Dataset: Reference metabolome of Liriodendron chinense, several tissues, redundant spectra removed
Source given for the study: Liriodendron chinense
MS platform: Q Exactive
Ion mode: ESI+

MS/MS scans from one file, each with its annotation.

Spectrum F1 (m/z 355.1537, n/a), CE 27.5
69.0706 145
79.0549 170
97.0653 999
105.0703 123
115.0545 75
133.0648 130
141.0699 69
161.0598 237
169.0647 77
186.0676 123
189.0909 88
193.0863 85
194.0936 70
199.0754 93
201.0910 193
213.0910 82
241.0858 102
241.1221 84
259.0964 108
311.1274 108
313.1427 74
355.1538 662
Peaks explained: 161.0598 C10H9O2+, 97.0653 C6H9O+. The ion is C21H23O5+.

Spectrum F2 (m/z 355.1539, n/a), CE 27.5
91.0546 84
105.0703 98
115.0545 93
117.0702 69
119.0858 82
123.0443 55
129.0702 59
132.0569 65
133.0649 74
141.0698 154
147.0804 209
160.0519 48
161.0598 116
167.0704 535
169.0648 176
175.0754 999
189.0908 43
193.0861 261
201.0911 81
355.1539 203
Fragments: 193.0861 C11H13O3+, 175.0754 C11H11O2+, 167.0704 C9H11O3+, 147.0804 C10H11O+. The ion is C21H23O5+.

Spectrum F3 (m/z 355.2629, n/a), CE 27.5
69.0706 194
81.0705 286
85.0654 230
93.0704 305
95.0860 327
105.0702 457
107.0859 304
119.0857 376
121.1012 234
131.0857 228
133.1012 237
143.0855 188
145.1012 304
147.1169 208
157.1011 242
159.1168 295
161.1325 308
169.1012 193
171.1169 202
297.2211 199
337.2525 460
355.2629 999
Assigned ions: 337.2525 C24H33O+, 161.1325 C12H17+, 119.0857 C9H11+, 105.0702 C8H9+, 95.0860 C7H11+, 93.0704 C7H9+. The ion is C24H35O2+.
Structure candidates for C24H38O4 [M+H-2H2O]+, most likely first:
Apocholic acid, CC(CCC(=O)O)C1CCC2=C3CCC4CC(O)CCC4(C)C3CC(O)C21C: 0.33
CC(CCC(=O)O)C1CCC2C3C(O)CC4CCC=CC4(C)C3CC(O)C12C: 0.11
none of these: 0.56

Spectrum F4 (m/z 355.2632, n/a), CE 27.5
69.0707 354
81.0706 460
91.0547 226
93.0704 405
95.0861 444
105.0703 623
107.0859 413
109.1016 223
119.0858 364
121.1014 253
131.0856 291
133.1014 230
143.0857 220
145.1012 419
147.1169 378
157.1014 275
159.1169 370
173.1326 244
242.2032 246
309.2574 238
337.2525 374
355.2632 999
Fragment formulas: 145.1012 C11H13+, 107.0859 C8H11+, 105.0703 C8H9+, 95.0861 C7H11+, 93.0704 C7H9+, 81.0706 C6H9+. The ion is C24H35O2+.
Structure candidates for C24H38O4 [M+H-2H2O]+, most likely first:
Apocholic acid, CC(CCC(=O)O)C1CCC2=C3CCC4CC(O)CCC4(C)C3CC(O)C21C: 0.33
CC(CCC(=O)O)C1CCC2C3C(O)CC4CCC=CC4(C)C3CC(O)C12C: 0.11
none of these: 0.56

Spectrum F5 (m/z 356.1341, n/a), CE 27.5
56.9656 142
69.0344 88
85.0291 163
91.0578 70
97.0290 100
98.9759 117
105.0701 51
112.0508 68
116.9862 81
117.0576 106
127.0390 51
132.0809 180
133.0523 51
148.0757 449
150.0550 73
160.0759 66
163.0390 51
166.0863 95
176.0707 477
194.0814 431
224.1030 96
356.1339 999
Main product ions: 194.0814 C10H12NO3+, 176.0707 C10H10NO2+, 148.0757 C9H10NO+, 132.0809 C9H10N+. The ion is C16H22NO8+.

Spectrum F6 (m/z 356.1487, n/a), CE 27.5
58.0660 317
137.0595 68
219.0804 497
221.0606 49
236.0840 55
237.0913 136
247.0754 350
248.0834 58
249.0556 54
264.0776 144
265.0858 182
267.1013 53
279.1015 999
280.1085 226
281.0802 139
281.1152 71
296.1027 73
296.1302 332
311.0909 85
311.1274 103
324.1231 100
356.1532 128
Main product ions: 279.1015 C18H15O3+, 247.0754 C17H11O2+, 219.0804 C16H11O+, 58.0660 C3H8N+. Ion C20H22NO5+, likely [M+H]+ of C20H21NO5; structure open.

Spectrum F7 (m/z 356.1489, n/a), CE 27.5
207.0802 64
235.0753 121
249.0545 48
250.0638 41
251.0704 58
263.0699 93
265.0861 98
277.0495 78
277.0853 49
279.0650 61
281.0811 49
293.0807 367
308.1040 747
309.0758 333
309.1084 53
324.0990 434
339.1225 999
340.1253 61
Main product ions: 339.1225 C20H19O5+, 293.0807 C18H13O4+, 235.0753 C16H11O2+. The ion is C20H22NO5+.

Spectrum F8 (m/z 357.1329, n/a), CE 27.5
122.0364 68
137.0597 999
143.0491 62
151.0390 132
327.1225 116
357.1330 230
Fragment formulas: 327.1225 C19H19O5+, 151.0390 C8H7O3+, 143.0491 C10H7O+, 137.0597 C8H9O2+. The ion is C20H21O6+.
Structure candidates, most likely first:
Pluviatilol, COc1cc(C2OCC3C(c4ccc5c(c4)OCO5)OCC23)ccc1O as [M+H]+: 0.30
6-hydroxypinoresinol, COc1cc(C2OCC3C2COC3(O)c2ccc(O)c(OC)c2)ccc1O as [M+H-H2O]+: 0.22
4alpha-hydroxypinoresinol, COc1cc(C2OC(O)C3C(c4ccc(O)c(OC)c4)OCC23)ccc1O as [M+H-H2O]+: 0.08
COc1cc(C2OCC3(OC3c3ccc(O)c(OC)c3)C2CO)ccc1O as [M+H-H2O]+: 0.05
none of these: 0.35

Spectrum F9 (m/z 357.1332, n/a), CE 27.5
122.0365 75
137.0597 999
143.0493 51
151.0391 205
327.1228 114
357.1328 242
Peaks explained: 327.1228 C19H19O5+, 151.0391 C8H7O3+, 137.0597 C8H9O2+. The ion is C20H21O6+.
Structure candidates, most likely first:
Pluviatilol, COc1cc(C2OCC3C(c4ccc5c(c4)OCO5)OCC23)ccc1O as [M+H]+: 0.30
6-hydroxypinoresinol, COc1cc(C2OCC3C2COC3(O)c2ccc(O)c(OC)c2)ccc1O as [M+H-H2O]+: 0.22
4alpha-hydroxypinoresinol, COc1cc(C2OC(O)C3C(c4ccc(O)c(OC)c4)OCC23)ccc1O as [M+H-H2O]+: 0.08
COc1cc(C2OCC3(OC3c3ccc(O)c(OC)c3)C2CO)ccc1O as [M+H-H2O]+: 0.05
none of these: 0.35

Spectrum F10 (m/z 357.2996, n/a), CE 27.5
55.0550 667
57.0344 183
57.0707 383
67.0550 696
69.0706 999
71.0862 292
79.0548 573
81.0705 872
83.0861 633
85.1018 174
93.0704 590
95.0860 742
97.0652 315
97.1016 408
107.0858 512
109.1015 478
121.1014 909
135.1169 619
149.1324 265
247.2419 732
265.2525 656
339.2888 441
Peaks explained: 121.1014 C9H13+, 81.0705 C6H9+, 69.0706 C5H9+. [M+H]+ of MG 18:1, C21H40O4; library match, given at the level the spectrum supports. The chain is known only by its carbons and double bonds.

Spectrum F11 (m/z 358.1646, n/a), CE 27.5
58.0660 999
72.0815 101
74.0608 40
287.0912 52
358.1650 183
Peaks explained: 287.0912 C16H15O5+, 74.0608 C3H8NO+, 72.0815 C4H10N+, 58.0660 C3H8N+. The ion is C20H24NO5+.

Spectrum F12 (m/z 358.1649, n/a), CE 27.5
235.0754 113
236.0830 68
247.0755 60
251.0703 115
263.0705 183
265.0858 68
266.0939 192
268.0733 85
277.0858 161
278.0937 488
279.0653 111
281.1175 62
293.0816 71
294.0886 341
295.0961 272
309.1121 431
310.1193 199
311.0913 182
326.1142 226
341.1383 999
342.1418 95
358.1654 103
Main product ions: 341.1383 C20H21O5+, 309.1121 C19H17O4+, 295.0961 C18H15O4+, 263.0705 C17H11O3+. The ion is C20H24NO5+. Likely class: Aporphines.

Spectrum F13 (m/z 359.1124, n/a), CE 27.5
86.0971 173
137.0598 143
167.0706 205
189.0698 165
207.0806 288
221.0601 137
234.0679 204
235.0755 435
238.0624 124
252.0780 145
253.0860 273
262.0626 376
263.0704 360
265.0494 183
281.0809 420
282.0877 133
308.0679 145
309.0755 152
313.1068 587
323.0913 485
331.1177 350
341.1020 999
Fragments: 341.1020 C19H17O6+, 323.0913 C19H15O5+, 313.1068 C18H17O5+, 281.0809 C17H13O4+, 263.0704 C17H11O3+, 235.0755 C16H11O2+. Precursor ion composition C19H19O7+; no structure assigned.

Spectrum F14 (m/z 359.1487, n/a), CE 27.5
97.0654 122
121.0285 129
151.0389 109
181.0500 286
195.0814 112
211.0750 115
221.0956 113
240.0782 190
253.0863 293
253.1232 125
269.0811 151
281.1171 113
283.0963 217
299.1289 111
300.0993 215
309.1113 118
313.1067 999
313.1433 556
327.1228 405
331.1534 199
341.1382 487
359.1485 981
Fragment formulas: 313.1433 C19H21O4+, 313.1067 C18H17O5+. Ion C20H23O6+, likely [M+H]+ of C20H22O6; structure open.
Structure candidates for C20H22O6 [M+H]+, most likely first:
COc1cc(-c2cc3cc(CCCO)cc(OC)c3o2)cc(OC)c1O: 0.44
none of these: 0.56

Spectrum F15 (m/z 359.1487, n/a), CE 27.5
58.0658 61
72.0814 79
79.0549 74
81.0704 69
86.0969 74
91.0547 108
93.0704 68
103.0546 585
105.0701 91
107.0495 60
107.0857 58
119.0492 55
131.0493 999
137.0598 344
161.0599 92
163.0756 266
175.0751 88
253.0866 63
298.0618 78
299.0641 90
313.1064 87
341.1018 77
Main product ions: 137.0598 C8H9O2+, 131.0493 C9H7O+, 103.0546 C8H7+. The ion is C20H23O6+.

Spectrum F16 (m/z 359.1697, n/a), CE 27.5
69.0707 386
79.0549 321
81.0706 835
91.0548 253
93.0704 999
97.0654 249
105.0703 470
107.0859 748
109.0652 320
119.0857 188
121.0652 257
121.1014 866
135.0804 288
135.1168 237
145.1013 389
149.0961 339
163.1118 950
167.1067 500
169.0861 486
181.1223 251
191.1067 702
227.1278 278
Fragment formulas: 163.1118 C11H15O+, 121.1014 C9H13+, 93.0704 C7H9+. Ion C17H27O8+, likely [M+H]+ of C17H26O8; structure open.

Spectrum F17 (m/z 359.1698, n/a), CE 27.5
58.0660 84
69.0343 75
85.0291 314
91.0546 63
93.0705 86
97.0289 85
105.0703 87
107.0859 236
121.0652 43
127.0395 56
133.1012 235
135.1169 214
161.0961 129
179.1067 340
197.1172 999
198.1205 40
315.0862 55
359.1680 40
Ion C17H27O8+, likely [M+H]+ of C17H26O8; structure open.
Structure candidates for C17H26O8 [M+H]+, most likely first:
CC1(C)CC(OC2OC(CO)C(O)C(O)C2O)CC2(C)OC(=O)C=C12: 0.38
none of these: 0.62

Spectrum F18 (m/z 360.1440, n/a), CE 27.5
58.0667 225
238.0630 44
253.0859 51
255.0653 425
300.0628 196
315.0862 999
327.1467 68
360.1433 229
Main product ions: 315.0862 C17H15O6+, 255.0653 C15H11O4+, 253.0859 C16H13O3+. Tentative composition C19H22NO6+.

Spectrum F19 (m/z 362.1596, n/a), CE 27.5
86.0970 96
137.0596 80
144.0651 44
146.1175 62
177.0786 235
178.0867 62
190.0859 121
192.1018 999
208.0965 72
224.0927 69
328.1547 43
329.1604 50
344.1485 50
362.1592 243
Fragment formulas: 192.1018 C11H14NO2+, 190.0859 C11H12NO2+. Ion C19H24NO6+, likely [M+H]+ of C19H23NO6; structure open.

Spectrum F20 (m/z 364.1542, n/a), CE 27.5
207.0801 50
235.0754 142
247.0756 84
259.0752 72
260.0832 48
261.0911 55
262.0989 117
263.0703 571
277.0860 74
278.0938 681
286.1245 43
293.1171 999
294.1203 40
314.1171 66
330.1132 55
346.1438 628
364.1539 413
Fragments: 346.1438 C22H20NO3+, 293.1171 C19H17O3+, 263.0703 C17H11O3+. The ion is C22H22NO4+.

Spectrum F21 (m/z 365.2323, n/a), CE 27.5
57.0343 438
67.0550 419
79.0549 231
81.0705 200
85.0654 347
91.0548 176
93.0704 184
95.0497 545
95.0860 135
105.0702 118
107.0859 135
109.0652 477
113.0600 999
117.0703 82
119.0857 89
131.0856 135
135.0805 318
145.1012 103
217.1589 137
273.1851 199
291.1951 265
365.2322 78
Peaks explained: 113.0600 C6H9O2+, 109.0652 C7H9O+, 95.0497 C6H7O+, 85.0654 C5H9O+, 67.0550 C5H7+, 57.0343 C3H5O+. The ion is C21H33O5+.

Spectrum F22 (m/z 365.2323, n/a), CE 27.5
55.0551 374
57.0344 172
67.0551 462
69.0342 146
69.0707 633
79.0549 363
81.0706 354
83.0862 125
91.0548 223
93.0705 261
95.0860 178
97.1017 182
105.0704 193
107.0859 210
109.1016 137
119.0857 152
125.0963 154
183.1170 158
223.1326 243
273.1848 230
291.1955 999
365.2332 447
Main product ions: 291.1955 C18H27O3+, 69.0707 C5H9+. The ion is C21H33O5+.

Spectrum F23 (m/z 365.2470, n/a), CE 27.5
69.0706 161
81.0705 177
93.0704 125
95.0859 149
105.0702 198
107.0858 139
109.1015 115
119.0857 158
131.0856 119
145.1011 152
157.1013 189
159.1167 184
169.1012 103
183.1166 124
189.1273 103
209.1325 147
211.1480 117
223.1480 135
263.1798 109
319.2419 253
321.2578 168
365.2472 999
Fragments: 321.2578 C24H33+, 319.2419 C24H31+, 159.1167 C12H15+, 157.1013 C12H13+, 105.0702 C8H9+, 81.0705 C6H9+. The ion is C25H33O2+.

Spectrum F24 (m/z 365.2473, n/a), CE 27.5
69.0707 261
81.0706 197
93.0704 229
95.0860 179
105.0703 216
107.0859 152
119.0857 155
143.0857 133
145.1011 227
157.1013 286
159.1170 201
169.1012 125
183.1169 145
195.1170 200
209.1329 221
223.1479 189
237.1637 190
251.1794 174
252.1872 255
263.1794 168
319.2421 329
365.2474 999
Main product ions: 319.2421 C24H31+, 157.1013 C12H13+, 93.0704 C7H9+, 69.0707 C5H9+. The ion is C25H33O2+.

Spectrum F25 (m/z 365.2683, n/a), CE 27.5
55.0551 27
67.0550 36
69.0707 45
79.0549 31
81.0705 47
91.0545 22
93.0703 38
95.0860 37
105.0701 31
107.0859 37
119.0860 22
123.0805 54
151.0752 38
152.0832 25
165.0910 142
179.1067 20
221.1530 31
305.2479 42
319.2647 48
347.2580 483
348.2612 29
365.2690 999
Fragment formulas: 347.2580 C22H35O3+, 165.0910 C10H13O2+. Ion C22H37O4+, likely [M+H]+ of C22H36O4; structure open.
